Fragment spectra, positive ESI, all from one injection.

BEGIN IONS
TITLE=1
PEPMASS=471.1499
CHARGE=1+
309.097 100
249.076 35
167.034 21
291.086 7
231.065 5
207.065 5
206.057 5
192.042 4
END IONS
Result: C21H27O12+; most likely C21H26O12 as [M+H]+. No structure assigned. Energy setting: 27.5.
Peak formulas, by exact mass: m/z 309.097 C15H17O7+ | m/z 291.086 C15H15O6+ | m/z 249.076 C13H13O5+ | m/z 231.065 C13H11O4+ | m/z 207.065 C11H11O4+ | m/z 167.034 C8H7O4+

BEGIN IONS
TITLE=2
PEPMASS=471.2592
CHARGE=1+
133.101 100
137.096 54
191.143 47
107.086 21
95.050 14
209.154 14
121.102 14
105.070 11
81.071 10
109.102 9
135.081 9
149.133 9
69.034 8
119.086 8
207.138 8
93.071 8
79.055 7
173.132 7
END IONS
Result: The ion is C24H39O9+. Energy setting: 27.5.
Peak formulas, by exact mass: m/z 209.154 C13H21O2+ | m/z 207.138 C13H19O2+ | m/z 191.143 C13H19O+ | m/z 173.132 C13H17+ | m/z 149.133 C11H17+ | m/z 137.096 C9H13O+ | m/z 135.081 C9H11O+ | m/z 133.101 C10H13+ | m/z 121.102 C9H13+ | m/z 119.086 C9H11+ | m/z 109.102 C8H13+ | m/z 107.086 C8H11+ | m/z 105.070 C8H9+ | m/z 95.050 C6H7O+ | m/z 93.071 C7H9+ | m/z 81.071 C6H9+ | m/z 79.055 C6H7+ | m/z 69.034 C4H5O+

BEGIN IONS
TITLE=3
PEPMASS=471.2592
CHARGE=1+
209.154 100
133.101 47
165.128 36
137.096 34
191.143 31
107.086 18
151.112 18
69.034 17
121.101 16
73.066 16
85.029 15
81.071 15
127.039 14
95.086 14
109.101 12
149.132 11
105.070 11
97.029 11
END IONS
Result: The ion is C24H39O9+. Energy setting: 27.5.
Peak formulas, by exact mass: m/z 209.154 C13H21O2+ | m/z 191.143 C13H19O+ | m/z 165.128 C11H17O+ | m/z 151.112 C10H15O+ | m/z 149.132 C11H17+ | m/z 137.096 C9H13O+ | m/z 133.101 C10H13+ | m/z 127.039 C6H7O3+ | m/z 121.101 C9H13+ | m/z 109.101 C8H13+ | m/z 107.086 C8H11+ | m/z 105.070 C8H9+ | m/z 97.029 C5H5O2+ | m/z 95.086 C7H11+ | m/z 85.029 C4H5O2+ | m/z 81.071 C6H9+ | m/z 73.066 C4H9O+ | m/z 69.034 C4H5O+

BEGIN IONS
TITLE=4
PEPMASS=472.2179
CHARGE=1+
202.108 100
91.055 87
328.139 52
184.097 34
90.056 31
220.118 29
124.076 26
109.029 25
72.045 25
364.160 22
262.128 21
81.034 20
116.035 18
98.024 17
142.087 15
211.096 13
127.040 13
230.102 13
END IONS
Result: C22H34NO10+; most likely C22H33NO10 as [M+H]+. No structure assigned. Energy setting: 27.5.
Candidates for C22H33NO10 [M+H]+, with the chance of each: 0.12 CC(C)(CO)C(O)C(=O)NCCC(=O)OCC1OC(OCc2ccccc2)C(O)C(O)C1O (in silico) | 0.88 none of these
Peak formulas, by exact mass: m/z 364.160 C15H26NO9+ | m/z 328.139 C15H22NO7+ | m/z 262.128 C11H20NO6+ | m/z 230.102 C10H16NO5+ | m/z 220.118 C9H18NO5+ | m/z 211.096 C11H15O4+ | m/z 202.108 C9H16NO4+ | m/z 184.097 C9H14NO3+ | m/z 142.087 C7H12NO2+ | m/z 127.040 C6H7O3+ | m/z 124.076 C7H10NO+ | m/z 116.035 C4H6NO3+ | m/z 109.029 C6H5O2+ | m/z 98.024 C4H4NO2+ | m/z 91.055 C7H7+ | m/z 90.056 C3H8NO2+ | m/z 81.034 C5H5O+ | m/z 72.045 C3H6NO+

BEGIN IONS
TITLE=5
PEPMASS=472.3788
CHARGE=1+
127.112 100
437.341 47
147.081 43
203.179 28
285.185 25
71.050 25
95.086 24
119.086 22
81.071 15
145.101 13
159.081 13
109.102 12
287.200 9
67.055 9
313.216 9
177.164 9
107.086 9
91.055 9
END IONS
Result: C30H50NO3+; most likely C30H46O3 as [M+NH4]+. No structure assigned. Energy setting: 27.5.
Peak formulas, by exact mass: m/z 437.341 C30H45O2+ | m/z 313.216 C21H29O2+ | m/z 285.185 C19H25O2+ | m/z 203.179 C15H23+ | m/z 177.164 C13H21+ | m/z 159.081 C11H11O+ | m/z 147.081 C10H11O+ | m/z 145.101 C11H13+ | m/z 127.112 C8H15O+ | m/z 119.086 C9H11+ | m/z 109.102 C8H13+ | m/z 107.086 C8H11+ | m/z 95.086 C7H11+ | m/z 91.055 C7H7+ | m/z 81.071 C6H9+ | m/z 71.050 C4H7O+ | m/z 67.055 C5H7+

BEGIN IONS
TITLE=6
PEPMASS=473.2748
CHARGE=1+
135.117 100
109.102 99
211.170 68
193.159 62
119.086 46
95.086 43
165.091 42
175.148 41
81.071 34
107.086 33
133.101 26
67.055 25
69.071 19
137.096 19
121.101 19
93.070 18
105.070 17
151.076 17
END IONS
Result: The ion is C24H41O9+. Energy setting: 27.5.
Peak formulas, by exact mass: m/z 211.170 C13H23O2+ | m/z 193.159 C13H21O+ | m/z 175.148 C13H19+ | m/z 165.091 C10H13O2+ | m/z 151.076 C9H11O2+ | m/z 137.096 C9H13O+ | m/z 135.117 C10H15+ | m/z 133.101 C10H13+ | m/z 121.101 C9H13+ | m/z 119.086 C9H11+ | m/z 109.102 C8H13+ | m/z 107.086 C8H11+ | m/z 105.070 C8H9+ | m/z 95.086 C7H11+ | m/z 93.070 C7H9+ | m/z 81.071 C6H9+ | m/z 69.071 C5H9+ | m/z 67.055 C5H7+

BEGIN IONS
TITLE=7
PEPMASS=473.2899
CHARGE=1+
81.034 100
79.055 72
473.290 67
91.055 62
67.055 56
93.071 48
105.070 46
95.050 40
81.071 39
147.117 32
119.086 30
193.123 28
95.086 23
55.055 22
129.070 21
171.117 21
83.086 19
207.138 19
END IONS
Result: The ion is C28H41O6+. Energy setting: 27.5.
Peak formulas, by exact mass: m/z 473.290 C28H41O6+ (precursor) | m/z 207.138 C13H19O2+ | m/z 193.123 C12H17O2+ | m/z 171.117 C13H15+ | m/z 147.117 C11H15+ | m/z 129.070 C10H9+ | m/z 119.086 C9H11+ | m/z 105.070 C8H9+ | m/z 95.086 C7H11+ | m/z 95.050 C6H7O+ | m/z 93.071 C7H9+ | m/z 91.055 C7H7+ | m/z 83.086 C6H11+ | m/z 81.071 C6H9+ | m/z 81.034 C5H5O+ | m/z 79.055 C6H7+ | m/z 67.055 C5H7+ | m/z 55.055 C4H7+

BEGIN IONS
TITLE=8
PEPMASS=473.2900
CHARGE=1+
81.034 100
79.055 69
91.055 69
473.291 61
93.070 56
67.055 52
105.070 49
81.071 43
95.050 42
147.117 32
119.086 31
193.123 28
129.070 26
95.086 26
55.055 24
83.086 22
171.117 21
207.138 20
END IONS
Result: The ion is C28H41O6+. Energy setting: 27.5.
Peak formulas, by exact mass: m/z 473.291 C28H41O6+ (precursor) | m/z 207.138 C13H19O2+ | m/z 193.123 C12H17O2+ | m/z 171.117 C13H15+ | m/z 147.117 C11H15+ | m/z 129.070 C10H9+ | m/z 119.086 C9H11+ | m/z 105.070 C8H9+ | m/z 95.086 C7H11+ | m/z 95.050 C6H7O+ | m/z 93.070 C7H9+ | m/z 91.055 C7H7+ | m/z 83.086 C6H11+ | m/z 81.071 C6H9+ | m/z 81.034 C5H5O+ | m/z 79.055 C6H7+ | m/z 67.055 C5H7+ | m/z 55.055 C4H7+

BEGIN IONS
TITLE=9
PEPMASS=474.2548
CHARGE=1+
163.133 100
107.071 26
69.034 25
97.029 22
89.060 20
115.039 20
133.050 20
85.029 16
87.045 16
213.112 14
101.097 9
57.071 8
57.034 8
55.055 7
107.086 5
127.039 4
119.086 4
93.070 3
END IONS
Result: C19H40NO12+; most likely C19H36O12 as [M+NH4]+. No structure assigned. Energy setting: 27.5.
Peak formulas, by exact mass: m/z 213.112 C11H17O4+ | m/z 163.133 C8H19O3+ | m/z 133.050 C5H9O4+ | m/z 115.039 C5H7O3+ | m/z 107.086 C8H11+ | m/z 107.071 C4H11O3+ | m/z 101.097 C6H13O+ | m/z 97.029 C5H5O2+ | m/z 89.060 C4H9O2+ | m/z 87.045 C4H7O2+ | m/z 85.029 C4H5O2+ | m/z 69.034 C4H5O+ | m/z 57.071 C4H9+ | m/z 57.034 C3H5O+ | m/z 55.055 C4H7+

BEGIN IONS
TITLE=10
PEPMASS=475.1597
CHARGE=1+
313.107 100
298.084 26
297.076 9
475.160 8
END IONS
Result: C24H27O10+; most likely C24H26O10 as [M+H]+. No structure assigned. Energy setting: 27.5.
Peak formulas, by exact mass: m/z 475.160 C24H27O10+ (precursor) | m/z 313.107 C18H17O5+ | m/z 298.084 C17H14O5+• | m/z 297.076 C17H13O5+

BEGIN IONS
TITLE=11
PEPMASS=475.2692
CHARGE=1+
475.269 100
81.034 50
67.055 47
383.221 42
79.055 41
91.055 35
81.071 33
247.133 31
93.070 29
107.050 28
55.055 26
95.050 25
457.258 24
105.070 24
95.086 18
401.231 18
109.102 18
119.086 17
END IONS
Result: The ion is C27H39O7+. Energy setting: 27.5.
Peak formulas, by exact mass: m/z 475.269 C27H39O7+ (precursor) | m/z 383.221 C24H31O4+ | m/z 247.133 C15H19O3+ | m/z 119.086 C9H11+ | m/z 109.102 C8H13+ | m/z 107.050 C7H7O+ | m/z 105.070 C8H9+ | m/z 95.086 C7H11+ | m/z 95.050 C6H7O+ | m/z 93.070 C7H9+ | m/z 91.055 C7H7+ | m/z 81.071 C6H9+ | m/z 81.034 C5H5O+ | m/z 79.055 C6H7+ | m/z 67.055 C5H7+ | m/z 55.055 C4H7+

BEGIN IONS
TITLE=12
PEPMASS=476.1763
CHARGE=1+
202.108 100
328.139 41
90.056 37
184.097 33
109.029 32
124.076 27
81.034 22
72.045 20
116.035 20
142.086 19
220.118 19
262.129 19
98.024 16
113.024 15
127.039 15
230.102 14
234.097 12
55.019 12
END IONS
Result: The ion is C20H30NO12+. Energy setting: 27.5.
Peak formulas, by exact mass: m/z 328.139 C15H22NO7+ | m/z 262.129 C11H20NO6+ | m/z 234.097 C9H16NO6+ | m/z 230.102 C10H16NO5+ | m/z 220.118 C9H18NO5+ | m/z 202.108 C9H16NO4+ | m/z 184.097 C9H14NO3+ | m/z 142.086 C7H12NO2+ | m/z 127.039 C6H7O3+ | m/z 124.076 C7H10NO+ | m/z 116.035 C4H6NO3+ | m/z 113.024 C5H5O3+ | m/z 109.029 C6H5O2+ | m/z 98.024 C4H4NO2+ | m/z 90.056 C3H8NO2+ | m/z 81.034 C5H5O+ | m/z 72.045 C3H6NO+ | m/z 55.019 C3H3O+

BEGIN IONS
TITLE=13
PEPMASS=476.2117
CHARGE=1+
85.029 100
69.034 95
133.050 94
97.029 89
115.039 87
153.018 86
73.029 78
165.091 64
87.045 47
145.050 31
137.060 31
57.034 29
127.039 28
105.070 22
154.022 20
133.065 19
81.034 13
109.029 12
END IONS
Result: C21H34NO11+; most likely C21H30O11 as [M+NH4]+. No structure assigned. Energy setting: 27.5.
Candidates for C21H30O11 [M+NH4]+, with the chance of each: 0.50 2-Methoxy-4-allylphenyl 6-O-apio-furanosyl-glucopyranoside, C=CCc1ccc(OC2OC(COC3OCC(O)(CO)C3O)C(O)C(O)C2O)c(OC)c1 | 0.04 Gein, C=CCc1ccc(OC2OC(COC3OCC(O)C(O)C3O)C(O)C(O)C2O)c(OC)c1 | 0.46 none of these
Peak formulas, by exact mass: m/z 165.091 C10H13O2+ | m/z 153.018 C7H5O4+ | m/z 145.050 C6H9O4+ | m/z 137.060 C8H9O2+ | m/z 133.065 C9H9O+ | m/z 133.050 C5H9O4+ | m/z 127.039 C6H7O3+ | m/z 115.039 C5H7O3+ | m/z 109.029 C6H5O2+ | m/z 105.070 C8H9+ | m/z 97.029 C5H5O2+ | m/z 87.045 C4H7O2+ | m/z 85.029 C4H5O2+ | m/z 81.034 C5H5O+ | m/z 73.029 C3H5O2+ | m/z 69.034 C4H5O+ | m/z 57.034 C3H5O+

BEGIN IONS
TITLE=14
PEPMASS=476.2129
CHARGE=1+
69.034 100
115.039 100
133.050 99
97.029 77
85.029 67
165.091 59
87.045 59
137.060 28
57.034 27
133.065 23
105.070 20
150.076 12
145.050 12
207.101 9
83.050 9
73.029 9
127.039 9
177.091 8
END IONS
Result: C21H34NO11+; most likely C21H30O11 as [M+NH4]+. No structure assigned. Energy setting: 27.5.
Candidates for C21H30O11 [M+NH4]+, with the chance of each: 0.50 2-Methoxy-4-allylphenyl 6-O-apio-furanosyl-glucopyranoside, C=CCc1ccc(OC2OC(COC3OCC(O)(CO)C3O)C(O)C(O)C2O)c(OC)c1 | 0.04 Gein, C=CCc1ccc(OC2OC(COC3OCC(O)C(O)C3O)C(O)C(O)C2O)c(OC)c1 | 0.46 none of these
Peak formulas, by exact mass: m/z 207.101 C12H15O3+ | m/z 177.091 C11H13O2+ | m/z 165.091 C10H13O2+ | m/z 150.076 C5H12NO4+ | m/z 145.050 C6H9O4+ | m/z 137.060 C8H9O2+ | m/z 133.065 C9H9O+ | m/z 133.050 C5H9O4+ | m/z 127.039 C6H7O3+ | m/z 115.039 C5H7O3+ | m/z 105.070 C8H9+ | m/z 97.029 C5H5O2+ | m/z 87.045 C4H7O2+ | m/z 85.029 C4H5O2+ | m/z 83.050 C5H7O+ | m/z 73.029 C3H5O2+ | m/z 69.034 C4H5O+ | m/z 57.034 C3H5O+

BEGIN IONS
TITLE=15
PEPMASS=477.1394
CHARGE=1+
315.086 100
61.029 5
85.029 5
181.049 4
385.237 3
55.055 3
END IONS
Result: C23H25O11+; most likely C23H24O11 as [M+H]+. No structure assigned. Energy setting: 27.5.
Candidates for C23H24O11 [M+H]+, with the chance of each: 0.12 Cc1c(O)c(C)c2oc(-c3ccc(O)cc3)c(OC3OC(CO)C(O)C(O)C3O)c(=O)c2c1O (in silico) | 0.88 none of these
Peak formulas, by exact mass: m/z 315.086 C17H15O6+ | m/z 85.029 C4H5O2+ | m/z 61.029 C2H5O2+

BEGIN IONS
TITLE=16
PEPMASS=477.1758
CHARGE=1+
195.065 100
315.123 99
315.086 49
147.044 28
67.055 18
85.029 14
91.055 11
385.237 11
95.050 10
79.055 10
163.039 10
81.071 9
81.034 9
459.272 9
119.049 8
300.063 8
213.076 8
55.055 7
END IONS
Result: C24H29O10+; most likely C24H28O10 as [M+H]+. No structure assigned. Energy setting: 27.5.
Peak formulas, by exact mass: m/z 315.123 C18H19O5+ | m/z 315.086 C17H15O6+ | m/z 213.076 C10H13O5+ | m/z 195.065 C10H11O4+ | m/z 163.039 C9H7O3+ | m/z 147.044 C9H7O2+ | m/z 119.049 C8H7O+ | m/z 95.050 C6H7O+ | m/z 91.055 C7H7+ | m/z 85.029 C4H5O2+ | m/z 81.071 C6H9+ | m/z 81.034 C5H5O+ | m/z 79.055 C6H7+ | m/z 67.055 C5H7+ | m/z 55.055 C4H7+

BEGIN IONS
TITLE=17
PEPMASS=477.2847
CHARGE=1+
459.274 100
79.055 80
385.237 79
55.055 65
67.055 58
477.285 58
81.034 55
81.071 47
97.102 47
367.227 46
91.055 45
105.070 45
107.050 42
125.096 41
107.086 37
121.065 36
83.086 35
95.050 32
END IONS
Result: The ion is C27H41O7+. Energy setting: 27.5.
Peak formulas, by exact mass: m/z 477.285 C27H41O7+ (precursor) | m/z 459.274 C27H39O6+ | m/z 385.237 C24H33O4+ | m/z 367.227 C24H31O3+ | m/z 125.096 C8H13O+ | m/z 121.065 C8H9O+ | m/z 107.086 C8H11+ | m/z 107.050 C7H7O+ | m/z 105.070 C8H9+ | m/z 97.102 C7H13+ | m/z 95.050 C6H7O+ | m/z 91.055 C7H7+ | m/z 83.086 C6H11+ | m/z 81.071 C6H9+ | m/z 81.034 C5H5O+ | m/z 79.055 C6H7+ | m/z 67.055 C5H7+ | m/z 55.055 C4H7+

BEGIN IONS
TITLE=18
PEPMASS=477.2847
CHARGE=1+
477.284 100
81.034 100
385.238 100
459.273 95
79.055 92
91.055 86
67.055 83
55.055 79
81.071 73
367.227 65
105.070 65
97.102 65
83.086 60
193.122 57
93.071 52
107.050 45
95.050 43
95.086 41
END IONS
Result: The ion is C27H41O7+. Energy setting: 27.5.
Peak formulas, by exact mass: m/z 477.284 C27H41O7+ (precursor) | m/z 385.238 C24H33O4+ | m/z 367.227 C24H31O3+ | m/z 193.122 C12H17O2+ | m/z 107.050 C7H7O+ | m/z 105.070 C8H9+ | m/z 97.102 C7H13+ | m/z 95.086 C7H11+ | m/z 95.050 C6H7O+ | m/z 93.071 C7H9+ | m/z 91.055 C7H7+ | m/z 83.086 C6H11+ | m/z 81.071 C6H9+ | m/z 81.034 C5H5O+ | m/z 79.055 C6H7+ | m/z 67.055 C5H7+ | m/z 55.055 C4H7+

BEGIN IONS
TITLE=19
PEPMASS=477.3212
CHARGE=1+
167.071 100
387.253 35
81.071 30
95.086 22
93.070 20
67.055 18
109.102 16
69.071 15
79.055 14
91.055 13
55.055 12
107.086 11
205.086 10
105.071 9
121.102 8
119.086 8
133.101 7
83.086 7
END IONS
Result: The ion is C28H45O6+. Energy setting: 27.5.
Peak formulas, by exact mass: m/z 387.253 C24H35O4+ | m/z 205.086 C12H13O3+ | m/z 167.071 C9H11O3+ | m/z 133.101 C10H13+ | m/z 121.102 C9H13+ | m/z 119.086 C9H11+ | m/z 109.102 C8H13+ | m/z 107.086 C8H11+ | m/z 105.071 C8H9+ | m/z 95.086 C7H11+ | m/z 93.070 C7H9+ | m/z 91.055 C7H7+ | m/z 83.086 C6H11+ | m/z 81.071 C6H9+ | m/z 79.055 C6H7+ | m/z 69.071 C5H9+ | m/z 67.055 C5H7+ | m/z 55.055 C4H7+

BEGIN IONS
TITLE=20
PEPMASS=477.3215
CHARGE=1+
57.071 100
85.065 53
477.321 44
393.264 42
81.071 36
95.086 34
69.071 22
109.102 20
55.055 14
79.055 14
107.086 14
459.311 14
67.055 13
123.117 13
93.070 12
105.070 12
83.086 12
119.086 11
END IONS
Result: The ion is C28H45O6+. Energy setting: 27.5.
Peak formulas, by exact mass: m/z 477.321 C28H45O6+ (precursor) | m/z 459.311 C28H43O5+ | m/z 393.264 C23H37O5+ | m/z 123.117 C9H15+ | m/z 119.086 C9H11+ | m/z 109.102 C8H13+ | m/z 107.086 C8H11+ | m/z 105.070 C8H9+ | m/z 95.086 C7H11+ | m/z 93.070 C7H9+ | m/z 85.065 C5H9O+ | m/z 83.086 C6H11+ | m/z 81.071 C6H9+ | m/z 79.055 C6H7+ | m/z 69.071 C5H9+ | m/z 67.055 C5H7+ | m/z 57.071 C4H9+ | m/z 55.055 C4H7+

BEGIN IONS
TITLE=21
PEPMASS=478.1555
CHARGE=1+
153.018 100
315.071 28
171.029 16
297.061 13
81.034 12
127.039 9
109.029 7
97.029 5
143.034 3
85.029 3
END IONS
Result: C19H28NO13+; most likely C19H24O13 as [M+NH4]+. No structure assigned. Energy setting: 27.5.
Candidates for C19H24O13 [M+NH4]+, with the chance of each: 0.05 O=C(OCC1OC(OC2C=CC(O)C(O)C2O)C(O)C(O)C1O)c1cc(O)c(O)c(O)c1 (in silico) | 0.03 CC(OC1OC(COC(=O)c2cc(O)c(O)c(O)c2)C(O)C(O)C1O)C1(O)CCOC1=O | 0.03 O=C(OCC1OC(OC2C(O)C=CC(O)C2O)C(O)C(O)C1O)c1cc(O)c(O)c(O)c1 (in silico) | 0.89 none of these
Peak formulas, by exact mass: m/z 315.071 C13H15O9+ | m/z 297.061 C13H13O8+ | m/z 171.029 C7H7O5+ | m/z 153.018 C7H5O4+ | m/z 127.039 C6H7O3+ | m/z 109.029 C6H5O2+ | m/z 97.029 C5H5O2+ | m/z 81.034 C5H5O+

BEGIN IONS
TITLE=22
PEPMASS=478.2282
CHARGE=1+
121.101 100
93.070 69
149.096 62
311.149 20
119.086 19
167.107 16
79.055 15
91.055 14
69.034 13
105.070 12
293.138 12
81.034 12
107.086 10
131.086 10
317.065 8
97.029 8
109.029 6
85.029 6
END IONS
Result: C21H36NO11+; most likely C21H32O11 as [M+NH4]+. No structure assigned. Energy setting: 27.5.
Peak formulas, by exact mass: m/z 311.149 C16H23O6+ | m/z 167.107 C10H15O2+ | m/z 149.096 C10H13O+ | m/z 131.086 C10H11+ | m/z 121.101 C9H13+ | m/z 119.086 C9H11+ | m/z 109.029 C6H5O2+ | m/z 107.086 C8H11+ | m/z 105.070 C8H9+ | m/z 97.029 C5H5O2+ | m/z 93.070 C7H9+ | m/z 91.055 C7H7+ | m/z 85.029 C4H5O2+ | m/z 81.034 C5H5O+ | m/z 79.055 C6H7+ | m/z 69.034 C4H5O+

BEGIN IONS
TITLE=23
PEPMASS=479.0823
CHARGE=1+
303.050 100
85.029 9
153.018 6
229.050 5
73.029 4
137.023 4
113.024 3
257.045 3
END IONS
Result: [M+H]+ of Quercetin-3-O-glucuronide (C21H18O13); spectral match. O=C(O)C1OC(Oc2c(-c3ccc(O)c(O)c3)oc3cc(O)cc(O)c3c2=O)C(O)C(O)C1O Stereochemistry is not determined. Energy setting: 27.5.
Peak formulas, by exact mass: m/z 303.050 C15H11O7+ | m/z 257.045 C14H9O5+ | m/z 229.050 C13H9O4+ | m/z 153.018 C7H5O4+ | m/z 137.023 C7H5O3+ | m/z 113.024 C5H5O3+ | m/z 85.029 C4H5O2+ | m/z 73.029 C3H5O2+

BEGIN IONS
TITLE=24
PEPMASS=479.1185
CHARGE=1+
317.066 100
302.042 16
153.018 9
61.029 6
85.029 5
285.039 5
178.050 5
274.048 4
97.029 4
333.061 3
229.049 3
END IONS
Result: C22H22O12, seen as [M+H]+. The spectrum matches Isorhamnetin-3-O-glucoside, COc1cc(-c2oc3cc(O)cc(O)c3c(=O)c2OC2OC(CO)C(O)C(O)C2O)ccc1O (MSI level 2). Regioisomers cannot be ruled out by MS2. Energy setting: 27.5.
Peak formulas, by exact mass: m/z 317.066 C16H13O7+ | m/z 302.042 C15H10O7+• | m/z 153.018 C7H5O4+ | m/z 97.029 C5H5O2+ | m/z 85.029 C4H5O2+

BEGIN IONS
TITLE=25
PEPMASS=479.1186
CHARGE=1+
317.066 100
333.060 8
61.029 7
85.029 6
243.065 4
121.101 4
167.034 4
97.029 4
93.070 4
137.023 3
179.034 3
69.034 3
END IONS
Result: Level 3: C22H22O12 | [M+H]+ | Rhamnetin 3-galactoside or isomer | COc1cc(O)c2c(=O)c(OC3OC(CO)C(O)C(O)C3O)c(-c3ccc(O)c(O)c3)oc2c1. Energy setting: 27.5.
Peak formulas, by exact mass: m/z 317.066 C16H13O7+ | m/z 243.065 C14H11O4+ | m/z 179.034 C9H7O4+ | m/z 167.034 C8H7O4+ | m/z 137.023 C7H5O3+ | m/z 97.029 C5H5O2+ | m/z 85.029 C4H5O2+ | m/z 69.034 C4H5O+ | m/z 61.029 C2H5O2+

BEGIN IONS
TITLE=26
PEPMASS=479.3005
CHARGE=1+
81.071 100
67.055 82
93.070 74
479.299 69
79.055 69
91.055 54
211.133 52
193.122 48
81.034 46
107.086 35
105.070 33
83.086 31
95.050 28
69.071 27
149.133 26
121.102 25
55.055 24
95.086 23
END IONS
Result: The ion is C27H43O7+. Energy setting: 27.5.
Peak formulas, by exact mass: m/z 479.299 C27H43O7+ (precursor) | m/z 211.133 C12H19O3+ | m/z 193.122 C12H17O2+ | m/z 149.133 C11H17+ | m/z 121.102 C9H13+ | m/z 107.086 C8H11+ | m/z 105.070 C8H9+ | m/z 95.086 C7H11+ | m/z 95.050 C6H7O+ | m/z 93.070 C7H9+ | m/z 91.055 C7H7+ | m/z 83.086 C6H11+ | m/z 81.071 C6H9+ | m/z 81.034 C5H5O+ | m/z 79.055 C6H7+ | m/z 69.071 C5H9+ | m/z 67.055 C5H7+ | m/z 55.055 C4H7+

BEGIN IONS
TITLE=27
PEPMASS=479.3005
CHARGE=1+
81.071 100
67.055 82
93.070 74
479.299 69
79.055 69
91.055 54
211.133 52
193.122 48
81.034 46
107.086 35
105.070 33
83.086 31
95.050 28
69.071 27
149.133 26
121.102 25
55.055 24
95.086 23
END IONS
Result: The ion is C27H43O7+. Energy setting: 27.5.
Peak formulas, by exact mass: m/z 479.299 C27H43O7+ (precursor) | m/z 211.133 C12H19O3+ | m/z 193.122 C12H17O2+ | m/z 149.133 C11H17+ | m/z 121.102 C9H13+ | m/z 107.086 C8H11+ | m/z 105.070 C8H9+ | m/z 95.086 C7H11+ | m/z 95.050 C6H7O+ | m/z 93.070 C7H9+ | m/z 91.055 C7H7+ | m/z 83.086 C6H11+ | m/z 81.071 C6H9+ | m/z 81.034 C5H5O+ | m/z 79.055 C6H7+ | m/z 69.071 C5H9+ | m/z 67.055 C5H7+ | m/z 55.055 C4H7+

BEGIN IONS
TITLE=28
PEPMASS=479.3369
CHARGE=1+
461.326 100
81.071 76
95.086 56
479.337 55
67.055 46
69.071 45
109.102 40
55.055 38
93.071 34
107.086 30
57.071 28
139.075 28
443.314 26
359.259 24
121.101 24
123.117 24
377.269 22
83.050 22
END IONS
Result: The ion is C28H47O6+. Energy setting: 27.5.
Peak formulas, by exact mass: m/z 479.337 C28H47O6+ (precursor) | m/z 461.326 C28H45O5+ | m/z 377.269 C23H37O4+ | m/z 359.259 C23H35O3+ | m/z 139.075 C8H11O2+ | m/z 123.117 C9H15+ | m/z 121.101 C9H13+ | m/z 109.102 C8H13+ | m/z 107.086 C8H11+ | m/z 95.086 C7H11+ | m/z 93.071 C7H9+ | m/z 83.050 C5H7O+ | m/z 81.071 C6H9+ | m/z 69.071 C5H9+ | m/z 67.055 C5H7+ | m/z 57.071 C4H9+ | m/z 55.055 C4H7+

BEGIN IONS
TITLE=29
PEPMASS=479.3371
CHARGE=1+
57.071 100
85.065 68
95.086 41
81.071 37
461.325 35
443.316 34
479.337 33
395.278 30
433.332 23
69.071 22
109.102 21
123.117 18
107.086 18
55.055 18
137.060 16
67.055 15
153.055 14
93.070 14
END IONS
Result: The ion is C28H47O6+. Energy setting: 27.5.
Peak formulas, by exact mass: m/z 479.337 C28H47O6+ (precursor) | m/z 443.316 C28H43O4+ | m/z 433.332 C27H45O4+ | m/z 153.055 C8H9O3+ | m/z 137.060 C8H9O2+ | m/z 123.117 C9H15+ | m/z 109.102 C8H13+ | m/z 107.086 C8H11+ | m/z 95.086 C7H11+ | m/z 93.070 C7H9+ | m/z 85.065 C5H9O+ | m/z 81.071 C6H9+ | m/z 69.071 C5H9+ | m/z 67.055 C5H7+ | m/z 57.071 C4H9+ | m/z 55.055 C4H7+

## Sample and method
Species named by the depositors: Syzygium hancei
Instrument: Q Exactive
Dataset: Reference metabolome of Syzygium hancei, several tissues, redundant spectra removed
